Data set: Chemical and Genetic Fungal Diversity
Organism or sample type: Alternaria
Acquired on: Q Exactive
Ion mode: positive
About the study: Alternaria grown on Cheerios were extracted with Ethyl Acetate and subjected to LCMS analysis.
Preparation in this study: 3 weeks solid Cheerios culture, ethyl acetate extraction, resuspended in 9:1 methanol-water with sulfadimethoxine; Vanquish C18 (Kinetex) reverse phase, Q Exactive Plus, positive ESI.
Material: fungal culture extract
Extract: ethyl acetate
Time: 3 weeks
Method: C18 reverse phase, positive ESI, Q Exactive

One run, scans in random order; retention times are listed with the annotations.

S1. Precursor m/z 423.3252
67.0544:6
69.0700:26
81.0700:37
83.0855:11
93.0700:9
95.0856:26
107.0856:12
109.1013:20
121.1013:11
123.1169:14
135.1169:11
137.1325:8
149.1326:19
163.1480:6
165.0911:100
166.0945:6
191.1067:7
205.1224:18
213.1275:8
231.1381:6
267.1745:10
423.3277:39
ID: Composition C29H43O2+; not identified further. Confidence 1.00. Retention 9.0 min.
Structure candidates, most likely first: 0.30 Vatiquinone, CC(C)=CCCC(C)=CCCC(C)=CCCC(C)(O)CCC1=C(C)C(=O)C(C)=C(C)C1=O as [M+H-H2O]+; 0.10 CC(C)=CCCC(C)=CC=CC(C)=CCCC1(C)CCc2c(C)c(O)c(C)c(C)c2O1 as [M+H]+; 0.60 other
Peak assignments: 423.3277 precursor; 267.1745 C19H23O+; 231.1381 C15H19O2+; 213.1275 C15H17O+; 205.1224 C13H17O2+; 191.1067 C12H15O2+; 165.0911 C10H13O2+; 163.1480 C12H19+; 149.1326 C11H17+; 137.1325 C10H17+; 135.1169 C10H15+; 123.1169 C9H15+; 121.1013 C9H13+; 109.1013 C8H13+; 107.0856 C8H11+; 95.0856 C7H11+; 93.0700 C7H9+; 83.0855 C6H11+; 81.0700 C6H9+; 69.0700 C5H9+; 67.0544 C5H7+

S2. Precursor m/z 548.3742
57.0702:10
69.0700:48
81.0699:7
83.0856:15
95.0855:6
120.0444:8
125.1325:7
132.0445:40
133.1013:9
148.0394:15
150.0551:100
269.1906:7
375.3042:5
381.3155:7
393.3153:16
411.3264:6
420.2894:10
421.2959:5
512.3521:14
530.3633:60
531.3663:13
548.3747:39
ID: Tentative composition C35H50NO4+. Confidence 0.81. Retention 8.8 min.
Peak assignments: 548.3747 precursor; 530.3633 C35H48NO3+; 512.3521 C35H46NO2+; 420.2894 C28H38NO2+; 411.3264 C28H43O2+; 393.3153 C28H41O+; 381.3155 C27H41O+; 375.3042 C28H39+; 269.1906 C19H25O+; 150.0551 C8H8NO2+; 148.0394 C8H6NO2+; 133.1013 C10H13+; 132.0445 C8H6NO+; 125.1325 C9H17+; 120.0444 C7H6NO+; 95.0855 C7H11+; 83.0856 C6H11+; 81.0699 C6H9+; 69.0700 C5H9+; 57.0702 C4H9+

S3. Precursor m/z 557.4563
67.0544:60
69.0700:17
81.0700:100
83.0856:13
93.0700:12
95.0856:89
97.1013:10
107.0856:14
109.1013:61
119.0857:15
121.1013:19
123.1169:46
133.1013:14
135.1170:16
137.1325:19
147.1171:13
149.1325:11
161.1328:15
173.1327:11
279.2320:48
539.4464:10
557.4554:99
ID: Composition C36H61O4+; not identified further. Confidence 1.00. Retention 9.3 min.
Peak assignments: 557.4554 precursor; 539.4464 C36H59O3+; 279.2320 C18H31O2+; 173.1327 C13H17+; 161.1328 C12H17+; 149.1325 C11H17+; 147.1171 C11H15+; 137.1325 C10H17+; 135.1170 C10H15+; 133.1013 C10H13+; 123.1169 C9H15+; 121.1013 C9H13+; 119.0857 C9H11+; 109.1013 C8H13+; 107.0856 C8H11+; 97.1013 C7H13+; 95.0856 C7H11+; 93.0700 C7H9+; 83.0856 C6H11+; 81.0700 C6H9+; 69.0700 C5H9+; 67.0544 C5H7+

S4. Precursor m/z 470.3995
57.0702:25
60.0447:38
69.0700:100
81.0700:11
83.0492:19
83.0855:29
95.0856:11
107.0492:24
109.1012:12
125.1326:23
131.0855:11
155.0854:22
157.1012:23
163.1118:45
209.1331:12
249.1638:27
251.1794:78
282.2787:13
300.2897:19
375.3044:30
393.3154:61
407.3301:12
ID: Tentative composition C31H52NO2+. Confidence 0.57. Retention 9.6 min.
Peak assignments: 407.3301 C29H43O+; 393.3154 C28H41O+; 375.3044 C28H39+; 300.2897 C18H38NO2+; 282.2787 C18H36NO+; 251.1794 C19H23+; 249.1638 C19H21+; 209.1331 C16H17+; 163.1118 C11H15O+; 157.1012 C12H13+; 155.0854 C12H11+; 131.0855 C10H11+; 125.1326 C9H17+; 109.1012 C8H13+; 107.0492 C7H7O+; 95.0856 C7H11+; 83.0855 C6H11+; 83.0492 C5H7O+; 81.0700 C6H9+; 69.0700 C5H9+; 57.0702 C4H9+

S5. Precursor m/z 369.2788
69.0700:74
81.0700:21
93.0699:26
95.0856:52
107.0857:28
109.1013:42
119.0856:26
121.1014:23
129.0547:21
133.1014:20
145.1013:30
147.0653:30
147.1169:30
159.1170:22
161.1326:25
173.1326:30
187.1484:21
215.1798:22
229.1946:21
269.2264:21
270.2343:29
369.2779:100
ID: Composition C25H37O2+; not identified further. Confidence 1.00. Retention 9.0 min.
Peak assignments: 369.2779 precursor; 270.2343 C20H30+•; 269.2264 C20H29+; 229.1946 C17H25+; 215.1798 C16H23+; 187.1484 C14H19+; 173.1326 C13H17+; 161.1326 C12H17+; 159.1170 C12H15+; 147.1169 C11H15+; 145.1013 C11H13+; 133.1014 C10H13+; 121.1014 C9H13+; 119.0856 C9H11+; 109.1013 C8H13+; 107.0857 C8H11+; 95.0856 C7H11+; 93.0699 C7H9+; 81.0700 C6H9+; 69.0700 C5H9+

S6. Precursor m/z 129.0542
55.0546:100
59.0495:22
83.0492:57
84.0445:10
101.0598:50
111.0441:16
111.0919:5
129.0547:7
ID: Composition C6H9O3+; not identified further. Class: Lactones. Confidence 1.00. Retention 9.3 min.
Peak assignments: 129.0547 precursor; 111.0441 C6H7O2+; 101.0598 C5H9O2+; 83.0492 C5H7O+; 59.0495 C3H7O+; 55.0546 C4H7+

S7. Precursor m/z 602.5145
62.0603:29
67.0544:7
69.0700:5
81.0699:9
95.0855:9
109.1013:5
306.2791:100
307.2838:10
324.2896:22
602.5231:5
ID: Tentative composition C38H68NO4+. Confidence 0.85. Retention 9.6 min.
Peak assignments: 324.2896 C20H38NO2+; 306.2791 C20H36NO+; 109.1013 C8H13+; 95.0855 C7H11+; 81.0699 C6H9+; 69.0700 C5H9+; 67.0544 C5H7+; 62.0603 C2H8NO+

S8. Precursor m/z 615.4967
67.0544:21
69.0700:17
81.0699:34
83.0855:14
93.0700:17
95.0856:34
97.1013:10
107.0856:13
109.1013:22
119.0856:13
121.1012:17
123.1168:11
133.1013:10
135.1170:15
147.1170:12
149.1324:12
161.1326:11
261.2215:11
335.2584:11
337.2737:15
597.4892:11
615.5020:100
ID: Composition C39H67O5+; not identified further. Confidence 0.99. Retention 9.2 min.
Peak assignments: 615.5020 precursor; 597.4892 C39H65O4+; 337.2737 C21H37O3+; 335.2584 C21H35O3+; 261.2215 C18H29O+; 161.1326 C12H17+; 149.1324 C11H17+; 147.1170 C11H15+; 135.1170 C10H15+; 133.1013 C10H13+; 123.1168 C9H15+; 121.1012 C9H13+; 119.0856 C9H11+; 109.1013 C8H13+; 107.0856 C8H11+; 97.1013 C7H13+; 95.0856 C7H11+; 93.0700 C7H9+; 83.0855 C6H11+; 81.0699 C6H9+; 69.0700 C5H9+; 67.0544 C5H7+

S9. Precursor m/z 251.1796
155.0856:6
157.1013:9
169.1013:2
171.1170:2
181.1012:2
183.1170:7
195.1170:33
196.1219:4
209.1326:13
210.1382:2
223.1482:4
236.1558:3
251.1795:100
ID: Composition C19H23+; not identified further. Confidence 0.99. Retention 9.6 min.
Peak assignments: 251.1795 precursor; 223.1482 C17H19+; 209.1326 C16H17+; 195.1170 C15H15+; 183.1170 C14H15+; 181.1012 C14H13+; 171.1170 C13H15+; 169.1013 C13H13+; 157.1013 C12H13+; 155.0856 C12H11+

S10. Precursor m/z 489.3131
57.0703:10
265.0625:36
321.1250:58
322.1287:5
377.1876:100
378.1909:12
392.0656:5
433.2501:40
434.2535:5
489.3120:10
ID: C29H46O4P+; most likely C29H45O4P as [M+H]+. No structure assigned. Class: Organic phosphoric acids and derivatives. Confidence 0.96. Retention 9.4 min.
Structure candidates for C29H45O4P [M+H]+, most likely first: 0.30 bis(2,4-ditert-butylphenyl) methyl phosphate, COP(=O)(Oc1ccc(C(C)(C)C)cc1C(C)(C)C)Oc1ccc(C(C)(C)C)cc1C(C)(C)C; 0.08 Cc1cc(C(C)(C)C)c(OP(=O)(O)Oc2ccc(C(C)(C)C)cc2C(C)(C)C)c(C(C)(C)C)c1 (in silico); 0.62 other
Peak assignments: 489.3120 precursor; 433.2501 C25H38O4P+; 377.1876 C21H30O4P+; 321.1250 C17H22O4P+; 265.0625 C13H14O4P+; 57.0703 C4H9+

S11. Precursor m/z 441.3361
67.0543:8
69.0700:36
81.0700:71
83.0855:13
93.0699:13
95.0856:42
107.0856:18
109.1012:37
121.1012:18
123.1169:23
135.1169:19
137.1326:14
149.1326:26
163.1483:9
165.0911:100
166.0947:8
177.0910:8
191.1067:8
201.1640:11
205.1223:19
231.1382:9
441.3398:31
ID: C29H45O3+; most likely C29H44O3 as [M+H]+. No structure assigned. Class: Prenol lipids. Confidence 0.82. Retention 9.1 min.
Structure candidates for C29H44O3 [M+H]+, most likely first: 0.41 Vatiquinone, CC(C)=CCCC(C)=CCCC(C)=CCCC(C)(O)CCC1=C(C)C(=O)C(C)=C(C)C1=O; 0.13 13'-hydroxy-alpha-tocotrienol, CC(=CCCC(C)=CCCC(C)=CCCC1(C)CCc2c(C)c(O)c(C)c(C)c2O1)CO; 0.06 CC(C)=CCCC(C)=CCCC(C)=CCCC1(C)CCc2c(CO)c(O)c(C)c(C)c2O1; 0.40 other
Peak assignments: 441.3398 precursor; 231.1382 C15H19O2+; 205.1223 C13H17O2+; 201.1640 C15H21+; 191.1067 C12H15O2+; 177.0910 C11H13O2+; 165.0911 C10H13O2+; 163.1483 C12H19+; 149.1326 C11H17+; 137.1326 C10H17+; 135.1169 C10H15+; 123.1169 C9H15+; 121.1012 C9H13+; 109.1012 C8H13+; 107.0856 C8H11+; 95.0856 C7H11+; 93.0699 C7H9+; 83.0855 C6H11+; 81.0700 C6H9+; 69.0700 C5H9+; 67.0543 C5H7+

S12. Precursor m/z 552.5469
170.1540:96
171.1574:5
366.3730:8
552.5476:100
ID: C34H70N3O2+; most likely C34H69N3O2 as [M+H]+. No structure assigned. Class: Fatty Acyls. Confidence 0.80. Retention 9.1 min.
Structure candidates for C34H69N3O2 [M+H]+, most likely first: 0.12 CCCCCCCCCCCCCCCCCCCC(=O)NCCCCNCCCNC(=O)CCCCCC (in silico); 0.88 other
Peak assignments: 552.5476 precursor; 366.3730 C24H48NO+; 170.1540 C10H20NO+

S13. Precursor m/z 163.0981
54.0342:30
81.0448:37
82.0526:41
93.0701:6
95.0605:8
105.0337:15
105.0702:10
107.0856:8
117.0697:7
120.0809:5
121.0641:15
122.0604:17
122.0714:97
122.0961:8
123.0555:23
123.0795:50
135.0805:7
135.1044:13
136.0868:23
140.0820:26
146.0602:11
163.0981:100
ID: Composition C8H11N4+; not identified further. Confidence 1.00. Retention 9.6 min.
Peak assignments: 163.0981 precursor; 136.0868 C7H10N3+; 123.0795 C6H9N3+•; 122.0714 C6H8N3+; 121.0641 C6H7N3+•; 95.0605 C5H7N2+; 81.0448 C4H5N2+; 54.0342 C3H4N+

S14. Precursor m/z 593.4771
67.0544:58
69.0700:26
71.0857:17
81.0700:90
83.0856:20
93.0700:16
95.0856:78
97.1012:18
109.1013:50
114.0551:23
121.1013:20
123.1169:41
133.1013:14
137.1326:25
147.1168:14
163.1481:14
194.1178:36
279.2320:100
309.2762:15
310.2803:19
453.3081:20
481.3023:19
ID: Composition C36H65O6+; not identified further. Confidence 0.99. Retention 8.9 min.
Peak assignments: 279.2320 C18H31O2+; 163.1481 C12H19+; 147.1168 C11H15+; 137.1326 C10H17+; 133.1013 C10H13+; 123.1169 C9H15+; 121.1013 C9H13+; 109.1013 C8H13+; 97.1012 C7H13+; 95.0856 C7H11+; 93.0700 C7H9+; 83.0856 C6H11+; 81.0700 C6H9+; 71.0857 C5H11+; 69.0700 C5H9+; 67.0544 C5H7+

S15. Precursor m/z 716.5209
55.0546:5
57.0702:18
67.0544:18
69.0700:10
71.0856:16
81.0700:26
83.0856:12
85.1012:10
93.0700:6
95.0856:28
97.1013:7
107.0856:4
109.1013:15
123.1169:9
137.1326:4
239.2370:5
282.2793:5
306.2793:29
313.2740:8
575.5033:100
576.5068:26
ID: Fragments are those of a phosphatidylethanolamine. Mass fits PE 34:2, C39H74NO8P, as [M+H]+. Retention 9.5 min.
Peak assignments: 575.5033 C37H67O4+; 313.2740 C19H37O3+; 306.2793 C20H36NO+; 282.2793 C18H36NO+; 239.2370 C16H31O+; 137.1326 C10H17+; 123.1169 C9H15+; 109.1013 C8H13+; 107.0856 C8H11+; 97.1013 C7H13+; 95.0856 C7H11+; 93.0700 C7H9+; 85.1012 C6H13+; 83.0856 C6H11+; 81.0700 C6H9+; 71.0856 C5H11+; 69.0700 C5H9+; 67.0544 C5H7+; 57.0702 C4H9+; 55.0546 C4H7+

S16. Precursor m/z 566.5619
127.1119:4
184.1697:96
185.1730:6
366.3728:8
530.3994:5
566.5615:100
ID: C35H72N3O2+; most likely C35H71N3O2 as [M+H]+. No structure assigned. Confidence 0.88. Retention 9.4 min.
Structure candidates for C35H71N3O2 [M+H]+, most likely first: 0.14 CCCCCCCCCCCCCCCCCCCC(=O)NCCCCNCCCNC(=O)CCCCCCC (in silico); 0.86 other
Peak assignments: 566.5615 precursor; 366.3728 C24H48NO+; 184.1697 C11H22NO+; 127.1119 C8H15O+

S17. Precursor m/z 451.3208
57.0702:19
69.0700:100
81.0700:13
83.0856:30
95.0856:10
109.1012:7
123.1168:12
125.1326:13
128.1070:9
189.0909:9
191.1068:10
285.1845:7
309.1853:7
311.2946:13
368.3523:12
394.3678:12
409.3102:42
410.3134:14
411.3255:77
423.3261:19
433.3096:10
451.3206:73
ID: Composition C30H43O3+; not identified further. Confidence 0.95. Retention 8.8 min.
Peak assignments: 451.3206 precursor; 433.3096 C30H41O2+; 423.3261 C29H43O2+; 409.3102 C28H41O2+; 309.1853 C21H25O2+; 285.1845 C19H25O2+; 191.1068 C12H15O2+; 189.0909 C12H13O2+; 125.1326 C9H17+; 123.1168 C9H15+; 109.1012 C8H13+; 95.0856 C7H11+; 83.0856 C6H11+; 81.0700 C6H9+; 69.0700 C5H9+; 57.0702 C4H9+

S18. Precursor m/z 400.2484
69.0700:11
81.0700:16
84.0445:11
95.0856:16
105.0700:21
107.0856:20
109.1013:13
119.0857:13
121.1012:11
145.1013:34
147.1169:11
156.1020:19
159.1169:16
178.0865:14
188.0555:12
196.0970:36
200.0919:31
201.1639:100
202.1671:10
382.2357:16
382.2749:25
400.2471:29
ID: C24H34NO4+; most likely C24H33NO4 as [M+H]+. No structure assigned. Confidence 0.98. Retention 9.2 min.
Structure candidates for C24H33NO4 [M+H]+, most likely first: 0.17 CC=CC=CC1C=CC2CC(C)CCC2C1(C)C(=O)C1C(=O)NC(C(C)O)C1=O; 0.07 CC=CC=CC1C=CC2CC(C)CCC2C1(C)C(=O)C1=C(O)C(CO)N(C)C1=O (in silico); 0.76 other
Peak assignments: 400.2471 precursor; 201.1639 C15H21+; 200.0919 C9H14NO4+; 196.0970 C10H14NO3+; 178.0865 C10H12NO2+; 159.1169 C12H15+; 156.1020 C8H14NO2+; 147.1169 C11H15+; 145.1013 C11H13+; 121.1012 C9H13+; 119.0857 C9H11+; 109.1013 C8H13+; 107.0856 C8H11+; 105.0700 C8H9+; 95.0856 C7H11+; 84.0445 C4H6NO+; 81.0700 C6H9+; 69.0700 C5H9+

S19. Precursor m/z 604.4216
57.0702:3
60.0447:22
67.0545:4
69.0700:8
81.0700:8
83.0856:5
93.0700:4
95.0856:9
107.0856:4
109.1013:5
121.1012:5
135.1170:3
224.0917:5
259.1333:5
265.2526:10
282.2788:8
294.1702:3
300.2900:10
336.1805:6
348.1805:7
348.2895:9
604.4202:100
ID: Tentative composition C35H58NO7+. Confidence 0.86. Retention 9.2 min.
Peak assignments: 604.4202 precursor; 348.2895 C22H38NO2+; 348.1805 C19H26NO5+; 336.1805 C18H26NO5+; 300.2900 C18H38NO2+; 294.1702 C16H24NO4+; 282.2788 C18H36NO+; 265.2526 C18H33O+; 259.1333 C16H19O3+; 224.0917 C11H14NO4+; 135.1170 C10H15+; 121.1012 C9H13+; 109.1013 C8H13+; 107.0856 C8H11+; 95.0856 C7H11+; 93.0700 C7H9+; 83.0856 C6H11+; 81.0700 C6H9+; 69.0700 C5H9+; 67.0545 C5H7+; 60.0447 C2H6NO+; 57.0702 C4H9+

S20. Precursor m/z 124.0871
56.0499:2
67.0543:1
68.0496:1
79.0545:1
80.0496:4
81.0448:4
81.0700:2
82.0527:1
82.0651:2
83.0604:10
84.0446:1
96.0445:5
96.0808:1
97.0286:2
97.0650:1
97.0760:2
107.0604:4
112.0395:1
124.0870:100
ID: Composition C6H10N3+; not identified further. Class: Diazines. Confidence 1.00. Retention 9.4 min.
Peak assignments: 124.0870 precursor; 107.0604 C6H7N2+; 97.0760 C5H9N2+; 83.0604 C4H7N2+; 82.0651 C5H8N+; 81.0448 C4H5N2+; 80.0496 C5H6N+; 68.0496 C4H6N+; 67.0543 C5H7+; 56.0499 C3H6N+
